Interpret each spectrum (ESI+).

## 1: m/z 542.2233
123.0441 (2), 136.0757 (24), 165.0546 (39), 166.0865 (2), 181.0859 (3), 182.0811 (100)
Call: Level 4: C25H36NO12+. It comes off at 1.9 min.
Annotated peaks: 165.0546 = C9H9O3+ | 182.0811 = C9H12NO3+

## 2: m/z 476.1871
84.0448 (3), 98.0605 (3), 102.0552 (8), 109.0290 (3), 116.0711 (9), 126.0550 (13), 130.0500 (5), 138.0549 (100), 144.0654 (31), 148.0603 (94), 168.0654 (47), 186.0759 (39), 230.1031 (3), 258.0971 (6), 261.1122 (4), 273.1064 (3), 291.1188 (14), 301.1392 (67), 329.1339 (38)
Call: [M+H]+ of (anNAM)-Ae (C19H29N3O11); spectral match. C(CCC(=O)O)(NC(=O)C(C)NC(=O)C(C)OC1C(O)C2COC(O2)C1NC(C)=O)C(=O)O A positional isomer or stereoisomer could give the same spectrum. It comes off at 2.1 min.
Annotated peaks: 98.0605 = C5H8NO+ | 102.0552 = C4H8NO2+ | 116.0711 = C5H10NO2+ | 126.0550 = C6H8NO2+ | 130.0500 = C5H8NO3+ | 138.0549 = C7H8NO2+ | 144.0654 = C6H10NO3+ | 148.0603 = C5H10NO4+ (piece *NC(CCC(=O)O)C(=O)O) | 168.0654 = C8H10NO3+ | 186.0759 = C8H12NO4+ (piece *C1C(O)C2COC(O2)C1NC(C)=O) | 230.1031 = C10H16NO5+ (piece *C(C)OC1C(O)C2COC(O2)C1NC(C)=O) | 258.0971 = C11H16NO6+ (piece *C(=O)C(C)OC1C(O)C2COC(O2)C1NC(C)=O) | 301.1392 = C13H21N2O6+ (piece *C(C)NC(=O)C(C)OC1C(O)C2COC(O2)C1NC(C)=O) | 329.1339 = C14H21N2O7+ (piece *C(=O)C(C)NC(=O)C(C)OC1C(O)C2COC(O2)C1NC(C)=O)

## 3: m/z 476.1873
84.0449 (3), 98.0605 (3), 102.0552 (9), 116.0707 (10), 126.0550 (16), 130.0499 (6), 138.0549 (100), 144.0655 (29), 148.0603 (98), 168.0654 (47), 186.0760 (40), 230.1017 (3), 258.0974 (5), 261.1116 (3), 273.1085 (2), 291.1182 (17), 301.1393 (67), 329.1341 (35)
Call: [M+H]+ of (anNAM)-Ae (C19H29N3O11); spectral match. N(C(C)=O)C1C2OCC(O2)C(O)C1OC(C)C(=O)NC(C)C(=O)NC(CCC(=O)O)C(=O)O. It comes off at 3.1 min.
Annotated peaks: 98.0605 = C5H8NO+ | 102.0552 = C4H8NO2+ | 116.0707 = C5H10NO2+ | 126.0550 = C6H8NO2+ | 130.0499 = C5H8NO3+ | 138.0549 = C7H8NO2+ | 144.0655 = C6H10NO3+ | 148.0603 = C5H10NO4+ (piece *NC(CCC(=O)O)C(=O)O) | 168.0654 = C8H10NO3+ | 186.0760 = C8H12NO4+ (piece *C1C(O)C2COC(O2)C1NC(C)=O) | 230.1017 = C10H16NO5+ (piece *C(C)OC1C(O)C2COC(O2)C1NC(C)=O) | 258.0974 = C11H16NO6+ (piece *C(=O)C(C)OC1C(O)C2COC(O2)C1NC(C)=O) | 301.1393 = C13H21N2O6+ (piece *C(C)NC(=O)C(C)OC1C(O)C2COC(O2)C1NC(C)=O) | 329.1341 = C14H21N2O7+ (piece *C(=O)C(C)NC(=O)C(C)OC1C(O)C2COC(O2)C1NC(C)=O)

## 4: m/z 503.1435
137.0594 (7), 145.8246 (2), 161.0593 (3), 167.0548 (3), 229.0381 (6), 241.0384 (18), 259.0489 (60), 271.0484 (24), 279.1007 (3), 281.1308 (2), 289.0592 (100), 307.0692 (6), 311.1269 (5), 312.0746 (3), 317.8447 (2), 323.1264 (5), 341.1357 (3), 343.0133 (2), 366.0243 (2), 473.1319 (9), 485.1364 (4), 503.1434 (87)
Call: C20H20FN8O7+ fits the precursor and fragments; [M+H]+ of C20H19FN8O7. Structure not assigned. It comes off at 3.2 min.
Annotated peaks: 259.0489 = C9H4FN8O+ | 311.1269 = C12H16FN6O3+ | 503.1434 = precursor

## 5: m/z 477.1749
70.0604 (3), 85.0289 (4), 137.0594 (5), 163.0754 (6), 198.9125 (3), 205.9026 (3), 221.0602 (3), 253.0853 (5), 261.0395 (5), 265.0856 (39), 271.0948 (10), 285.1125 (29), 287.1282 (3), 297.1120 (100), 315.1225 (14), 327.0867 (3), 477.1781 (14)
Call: Ion formula C24H29O10+; adduct and structure open. Confidence 0.96. It comes off at 3.4 min.
Annotated peaks: 85.0289 = C4H5O2+ | 137.0594 = C8H9O2+ | 163.0754 = C10H11O2+ | 261.0395 = C13H9O6+ | 265.0856 = C17H13O3+ | 285.1125 = C17H17O4+ | 297.1120 = C18H17O4+ | 315.1225 = C18H19O5+ | 477.1781 = precursor

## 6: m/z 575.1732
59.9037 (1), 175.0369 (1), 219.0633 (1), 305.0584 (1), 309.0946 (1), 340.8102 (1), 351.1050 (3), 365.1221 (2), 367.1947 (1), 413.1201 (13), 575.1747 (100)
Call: Likely formula C26H32O13 ([M+Na]+, ion C26H32NaO13+). Confidence 0.96. It comes off at 3.6 min.
Possible structures for C26H32O13 [M+Na]+ (probability): COc1cc(C2OCC3(O)C(c4ccc(OC5OC(CO)C(O)C(O)C5O)c(OC)c4)OCC23O)ccc1O 11% | not listed 89%
Annotated peaks: 175.0369 = C8H8NaO3+ | 219.0633 = C10H12NaO4+ | 309.0946 = C13H18NaO7+ | 351.1050 = C15H20NaO8+ | 365.1221 = C16H22NaO8+ | 413.1201 = C20H22NaO8+ | 575.1747 = precursor

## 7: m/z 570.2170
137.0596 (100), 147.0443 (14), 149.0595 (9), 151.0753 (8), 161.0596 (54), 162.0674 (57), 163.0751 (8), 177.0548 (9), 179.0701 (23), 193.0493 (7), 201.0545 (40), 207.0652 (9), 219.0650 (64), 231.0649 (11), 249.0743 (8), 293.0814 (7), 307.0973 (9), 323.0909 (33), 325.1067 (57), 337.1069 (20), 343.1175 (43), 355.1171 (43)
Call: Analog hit: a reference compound | COc1ccc(C(OC2OC(CO)C(O)C(O)C2O)C(CO)Oc2ccc(C=CCO)cc2OC)cc1O | [M+NH4]+ | delta +13.9793 | +O -H2. (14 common, 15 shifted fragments) Ion C26H36NO13+, neutral C26H32O13. Treat the relationship as a lead only. It comes off at 3.9 min.
Annotated peaks: 137.0596 = C8H9O2+ | 147.0443 = C9H7O2+ | 149.0595 = C9H9O2+ | 151.0753 = C9H11O2+ | 161.0596 = C10H9O2+ | 162.0674 = C10H10O2+• | 163.0751 = C10H11O2+ | 177.0548 = C10H9O3+ | 179.0701 = C10H11O3+ | 193.0493 = C10H9O4+ | 201.0545 = C12H9O3+ | 207.0652 = C11H11O4+ | 219.0650 = C12H11O4+ | 231.0649 = C13H11O4+ | 293.0814 = C18H13O4+ | 343.1175 = C19H19O6+

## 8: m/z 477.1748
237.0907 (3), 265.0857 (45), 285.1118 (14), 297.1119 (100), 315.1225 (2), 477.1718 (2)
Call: Ion formula C24H29O10+; adduct and structure open. Confidence 0.96. It comes off at 3.9 min.
Annotated peaks: 265.0857 = C17H13O3+ | 285.1118 = C17H17O4+ | 297.1119 = C18H17O4+ | 477.1718 = precursor

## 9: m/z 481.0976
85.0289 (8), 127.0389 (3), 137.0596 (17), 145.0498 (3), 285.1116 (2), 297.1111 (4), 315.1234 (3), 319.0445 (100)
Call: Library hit: Myricetin-3-O-galactoside; C21H20O13; [M+H]+; O=c1c(OC2OC(CO)C(O)C(O)C2O)c(-c2cc(O)c(O)c(O)c2)oc2cc(O)cc(O)c12. Stereochemistry is not determined. It comes off at 4.0 min.
Annotated peaks: 85.0289 = C4H5O2+ | 127.0389 = C6H7O3+ | 145.0498 = C6H9O4+ | 319.0445 = C15H11O8+

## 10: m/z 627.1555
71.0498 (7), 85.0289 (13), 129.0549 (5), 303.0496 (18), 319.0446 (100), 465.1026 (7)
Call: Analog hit: Sinocrassoside C1 | CC1OC(Oc2cc(O)c3c(=O)c(OC4OC(CO)C(O)C(O)C4O)c(-c4ccc(O)cc4)oc3c2O)C(O)C(O)C1O | [M+H]+ | delta +15.9949 | +O. (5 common, 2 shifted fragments) That gives C27H30O17 ([M+H]+). Most simply an extra oxygen (hydroxylated or oxidized form), position undetermined. The link is tentative. It comes off at 4.1 min.
Annotated peaks: 71.0498 = C4H7O+ | 85.0289 = C4H5O2+ | 129.0549 = C6H9O3+ | 303.0496 = C15H11O7+ | 319.0446 = C15H11O8+ | 465.1026 = C21H21O12+

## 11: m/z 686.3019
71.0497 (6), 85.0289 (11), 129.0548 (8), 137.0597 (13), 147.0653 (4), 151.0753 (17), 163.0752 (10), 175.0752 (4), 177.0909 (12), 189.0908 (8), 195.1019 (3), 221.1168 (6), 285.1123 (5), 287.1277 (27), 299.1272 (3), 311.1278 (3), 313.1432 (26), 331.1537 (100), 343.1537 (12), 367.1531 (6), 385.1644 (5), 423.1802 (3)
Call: Likely formula C32H44O15 ([M+NH4]+, ion C32H48NO15+). Class: 2-arylbenzofuran flavonoids. Confidence 1.00. It comes off at 4.3 min.
Possible structures for C32H44O15 [M+NH4]+ (probability): COc1cc(C2Oc3c(OC)cc(CCCO)cc3C2COC2OC(COC3OC(C)C(O)C(O)C3O)C(O)C(O)C2O)ccc1O 11% | COc1cc(C2Oc3c(OC)cc(CCCOC4OC(CO)C(O)C(O)C4O)cc3C2COC2OC(C)C(O)C(O)C2O)ccc1O 5% | COc1cc(C2Oc3c(OC)cc(CCCO)cc3C2COC2OC(CO)C(O)C(O)C2O)ccc1OC1OC(C)C(O)C(O)C1O (in silico) 5% | not listed 79%
Annotated peaks: 71.0497 = C4H7O+ | 85.0289 = C4H5O2+ | 129.0548 = C6H9O3+ | 137.0597 = C8H9O2+ | 151.0753 = C9H11O2+ | 163.0752 = C10H11O2+ | 177.0909 = C11H13O2+ | 189.0908 = C12H13O2+ | 221.1168 = C13H17O3+ | 285.1123 = C17H17O4+ | 287.1277 = C17H19O4+ | 313.1432 = C19H21O4+ | 331.1537 = C19H23O5+ | 343.1537 = C20H23O5+ | 385.1644 = C22H25O6+

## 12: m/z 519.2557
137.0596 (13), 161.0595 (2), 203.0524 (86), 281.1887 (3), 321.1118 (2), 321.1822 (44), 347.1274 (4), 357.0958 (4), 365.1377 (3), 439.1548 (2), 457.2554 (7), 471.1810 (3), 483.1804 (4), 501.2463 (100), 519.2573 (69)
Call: Likely formula C26H40O9 ([M+Na]+, ion C26H40NaO9+). Confidence 0.93. It comes off at 4.4 min.
Annotated peaks: 137.0596 = C8H9O2+ | 203.0524 = C6H12NaO6+ | 321.1822 = C20H26NaO2+ | 457.2554 = C25H38NaO6+ (CH2O3 lost) | 501.2463 = C26H38NaO8+ (H2O lost) | 519.2573 = precursor

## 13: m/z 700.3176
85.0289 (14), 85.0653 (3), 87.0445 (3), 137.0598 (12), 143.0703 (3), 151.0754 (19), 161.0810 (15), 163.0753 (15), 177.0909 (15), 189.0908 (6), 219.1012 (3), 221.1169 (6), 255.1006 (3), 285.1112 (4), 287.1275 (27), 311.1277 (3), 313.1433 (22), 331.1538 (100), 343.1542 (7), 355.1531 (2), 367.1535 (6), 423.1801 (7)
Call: Likely formula C33H46O15 ([M+NH4]+, ion C33H50NO15+). Confidence 0.93. It comes off at 4.5 min.
Annotated peaks: 85.0289 = C4H5O2+ | 137.0598 = C8H9O2+ | 151.0754 = C9H11O2+ | 161.0810 = C7H13O4+ | 163.0753 = C10H11O2+ | 177.0909 = C11H13O2+ | 189.0908 = C12H13O2+ | 221.1169 = C13H17O3+ | 287.1275 = C17H19O4+ | 313.1433 = C19H21O4+ | 331.1538 = C19H23O5+ | 343.1542 = C20H23O5+ | 367.1535 = C22H23O5+

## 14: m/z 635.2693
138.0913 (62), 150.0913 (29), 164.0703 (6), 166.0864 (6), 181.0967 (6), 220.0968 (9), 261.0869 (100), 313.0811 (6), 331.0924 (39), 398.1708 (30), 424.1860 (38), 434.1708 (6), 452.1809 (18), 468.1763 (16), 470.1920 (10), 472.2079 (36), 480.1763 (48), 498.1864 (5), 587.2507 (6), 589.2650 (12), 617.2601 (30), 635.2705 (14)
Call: Likely formula C33H38N4O9 ([M+H]+, ion C33H39N4O9+). Confidence 0.91. It comes off at 4.6 min.
Annotated peaks: 138.0913 = C8H12NO+ | 150.0913 = C9H12NO+ | 164.0703 = C9H10NO2+ | 166.0864 = C9H12NO2+ | 181.0967 = C9H13N2O2+ | 220.0968 = C12H14NO3+ | 261.0869 = C13H13N2O4+ | 331.0924 = C16H15N2O6+ | 398.1708 = C21H24N3O5+ | 434.1708 = C24H24N3O5+ | 452.1809 = C24H26N3O6+ | 468.1763 = C24H26N3O7+ | 470.1920 = C24H28N3O7+ | 472.2079 = C24H30N3O7+ | 480.1763 = C25H26N3O7+ | 498.1864 = C25H28N3O8+ | 587.2507 = C32H35N4O7+ (CH4O2 lost) | 589.2650 = C32H37N4O7+ (CH2O2 lost) | 617.2601 = C33H37N4O8+ (H2O lost) | 635.2705 = precursor

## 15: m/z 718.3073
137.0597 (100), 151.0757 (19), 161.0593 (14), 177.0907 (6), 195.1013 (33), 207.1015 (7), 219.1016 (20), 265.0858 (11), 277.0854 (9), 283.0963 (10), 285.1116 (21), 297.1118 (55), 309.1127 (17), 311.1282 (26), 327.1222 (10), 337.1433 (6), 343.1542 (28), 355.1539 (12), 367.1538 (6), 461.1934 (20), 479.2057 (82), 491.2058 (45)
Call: Likely formula C36H44O14 ([M+NH4]+, ion C36H48NO14+). Confidence 0.97. It comes off at 4.9 min.
Annotated peaks: 137.0597 = C8H9O2+ | 151.0757 = C9H11O2+ | 161.0593 = C10H9O2+ | 177.0907 = C11H13O2+ | 195.1013 = C11H15O3+ | 207.1015 = C12H15O3+ | 219.1016 = C13H15O3+ | 265.0858 = C17H13O3+ | 277.0854 = C18H13O3+ | 283.0963 = C17H15O4+ | 285.1116 = C17H17O4+ | 297.1118 = C18H17O4+ | 309.1127 = C19H17O4+ | 311.1282 = C19H19O4+ | 327.1222 = C19H19O5+ | 337.1433 = C21H21O4+ | 343.1542 = C20H23O5+ | 355.1539 = C21H23O5+ | 367.1538 = C22H23O5+ | 479.2057 = C28H31O7+ | 491.2058 = C29H31O7+

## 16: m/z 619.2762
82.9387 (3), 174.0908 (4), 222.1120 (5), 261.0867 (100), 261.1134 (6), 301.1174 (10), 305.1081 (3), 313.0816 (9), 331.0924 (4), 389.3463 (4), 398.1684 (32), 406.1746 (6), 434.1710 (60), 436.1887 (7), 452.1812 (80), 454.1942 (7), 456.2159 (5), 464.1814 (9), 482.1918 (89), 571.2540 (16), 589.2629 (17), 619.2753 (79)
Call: Not annotated. It comes off at 4.9 min.

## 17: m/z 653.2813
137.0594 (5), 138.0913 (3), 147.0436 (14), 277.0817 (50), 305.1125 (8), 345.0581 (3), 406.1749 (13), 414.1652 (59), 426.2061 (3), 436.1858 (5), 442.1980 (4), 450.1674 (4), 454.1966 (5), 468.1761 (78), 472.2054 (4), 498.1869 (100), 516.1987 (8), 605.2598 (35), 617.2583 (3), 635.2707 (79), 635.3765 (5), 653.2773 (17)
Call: Ion formula C33H41N4O10+; adduct and structure open. Another ion of the same compound would help confirm this. Confidence 0.91. It comes off at 5.0 min.
Annotated peaks: 137.0594 = C8H9O2+ | 147.0436 = C9H7O2+ | 277.0817 = C13H13N2O5+ | 406.1749 = C20H26N2O7+• | 442.1980 = C23H28N3O6+ | 450.1674 = C24H24N3O6+ | 468.1761 = C24H26N3O7+ | 498.1869 = C25H28N3O8+ | 516.1987 = C25H30N3O9+ | 605.2598 = C32H37N4O8+ (CH4O2 lost) | 635.2707 = C33H39N4O9+ (H2O lost) | 653.2773 = precursor

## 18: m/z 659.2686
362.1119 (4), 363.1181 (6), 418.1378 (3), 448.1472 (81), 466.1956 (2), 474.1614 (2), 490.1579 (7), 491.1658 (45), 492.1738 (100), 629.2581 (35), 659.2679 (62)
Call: No confident match or formula. It comes off at 5.1 min.

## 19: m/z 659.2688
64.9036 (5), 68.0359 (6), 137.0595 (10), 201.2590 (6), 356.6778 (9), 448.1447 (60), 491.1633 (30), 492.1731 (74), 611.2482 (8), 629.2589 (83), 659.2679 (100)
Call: No confident match or formula. It comes off at 5.2 min.

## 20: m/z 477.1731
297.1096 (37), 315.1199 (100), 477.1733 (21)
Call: Ion formula C22H30NaO10+; adduct and structure open. Confidence 0.97. It comes off at 5.2 min.
Annotated peaks: 297.1096 = C16H18NaO4+ | 315.1199 = C16H20NaO5+ | 477.1733 = precursor

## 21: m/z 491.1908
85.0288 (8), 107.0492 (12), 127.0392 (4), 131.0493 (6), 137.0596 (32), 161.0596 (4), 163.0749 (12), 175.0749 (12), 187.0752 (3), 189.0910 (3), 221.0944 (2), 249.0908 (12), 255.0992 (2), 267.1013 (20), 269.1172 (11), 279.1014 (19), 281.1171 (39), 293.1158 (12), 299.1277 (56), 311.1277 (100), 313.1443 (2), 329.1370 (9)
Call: Ion formula C25H31O10+; adduct and structure open. Confidence 0.97. It comes off at 5.3 min.
Annotated peaks: 85.0288 = C4H5O2+ | 107.0492 = C7H7O+ | 127.0392 = C6H7O3+ | 131.0493 = C9H7O+ | 137.0596 = C8H9O2+ | 161.0596 = C10H9O2+ | 163.0749 = C10H11O2+ | 175.0749 = C11H11O2+ | 249.0908 = C17H13O2+ | 267.1013 = C17H15O3+ | 269.1172 = C17H17O3+ | 279.1014 = C18H15O3+ | 281.1171 = C18H17O3+ | 299.1277 = C18H19O4+ | 311.1277 = C19H19O4+

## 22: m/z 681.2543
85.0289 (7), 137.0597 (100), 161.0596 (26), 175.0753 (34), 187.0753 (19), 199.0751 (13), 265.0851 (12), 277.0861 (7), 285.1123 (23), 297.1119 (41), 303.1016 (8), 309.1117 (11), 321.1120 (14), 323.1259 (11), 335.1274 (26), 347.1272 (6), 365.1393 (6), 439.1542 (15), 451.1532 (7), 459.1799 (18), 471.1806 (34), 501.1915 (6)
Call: Ion formula C36H41O13+; adduct and structure open. Confidence 0.93. It comes off at 5.7 min.
Annotated peaks: 85.0289 = C4H5O2+ | 137.0597 = C8H9O2+ | 161.0596 = C10H9O2+ | 175.0753 = C11H11O2+ | 187.0753 = C12H11O2+ | 199.0751 = C13H11O2+ | 277.0861 = C18H13O3+ | 285.1123 = C17H17O4+ | 297.1119 = C18H17O4+ | 303.1016 = C20H15O3+ | 309.1117 = C19H17O4+ | 321.1120 = C20H17O4+ | 335.1274 = C21H19O4+ | 365.1393 = C22H21O5+ | 439.1542 = C28H23O5+ | 459.1799 = C28H27O6+ | 471.1806 = C29H27O6+ | 501.1915 = C30H29O7+

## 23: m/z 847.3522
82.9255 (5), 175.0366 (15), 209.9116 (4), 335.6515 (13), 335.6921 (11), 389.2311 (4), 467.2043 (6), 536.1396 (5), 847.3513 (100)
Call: Not annotated. It comes off at 5.9 min.

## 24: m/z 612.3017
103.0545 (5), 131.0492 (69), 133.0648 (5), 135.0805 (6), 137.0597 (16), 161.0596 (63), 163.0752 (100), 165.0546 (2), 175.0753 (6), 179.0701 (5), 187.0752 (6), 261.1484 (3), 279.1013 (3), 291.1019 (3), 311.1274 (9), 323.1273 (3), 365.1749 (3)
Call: Likely formula C30H42O12 ([M+NH4]+, ion C30H46NO12+). Confidence 0.98. It comes off at 6.1 min.
Annotated peaks: 103.0545 = C8H7+ | 131.0492 = C9H7O+ | 133.0648 = C9H9O+ | 135.0805 = C9H11O+ | 137.0597 = C8H9O2+ | 161.0596 = C10H9O2+ | 163.0752 = C10H11O2+ | 175.0753 = C11H11O2+ | 179.0701 = C10H11O3+ | 187.0752 = C12H11O2+ | 311.1274 = C19H19O4+

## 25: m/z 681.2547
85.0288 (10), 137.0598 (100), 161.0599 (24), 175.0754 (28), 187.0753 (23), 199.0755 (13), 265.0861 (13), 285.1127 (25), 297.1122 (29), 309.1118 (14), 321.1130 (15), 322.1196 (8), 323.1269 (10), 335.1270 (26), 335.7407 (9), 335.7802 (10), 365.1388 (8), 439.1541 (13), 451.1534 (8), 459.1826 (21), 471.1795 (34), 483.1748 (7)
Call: Ion formula C36H41O13+; adduct and structure open. Confidence 0.93. It comes off at 6.8 min.
Annotated peaks: 85.0288 = C4H5O2+ | 137.0598 = C8H9O2+ | 161.0599 = C10H9O2+ | 175.0754 = C11H11O2+ | 187.0753 = C12H11O2+ | 199.0755 = C13H11O2+ | 265.0861 = C17H13O3+ | 285.1127 = C17H17O4+ | 297.1122 = C18H17O4+ | 309.1118 = C19H17O4+ | 321.1130 = C20H17O4+ | 365.1388 = C22H21O5+ | 439.1541 = C28H23O5+ | 471.1795 = C29H27O6+

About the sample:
Organism: Ginkgo biloba
Mass spectrometer: Orbitrap Fusion
This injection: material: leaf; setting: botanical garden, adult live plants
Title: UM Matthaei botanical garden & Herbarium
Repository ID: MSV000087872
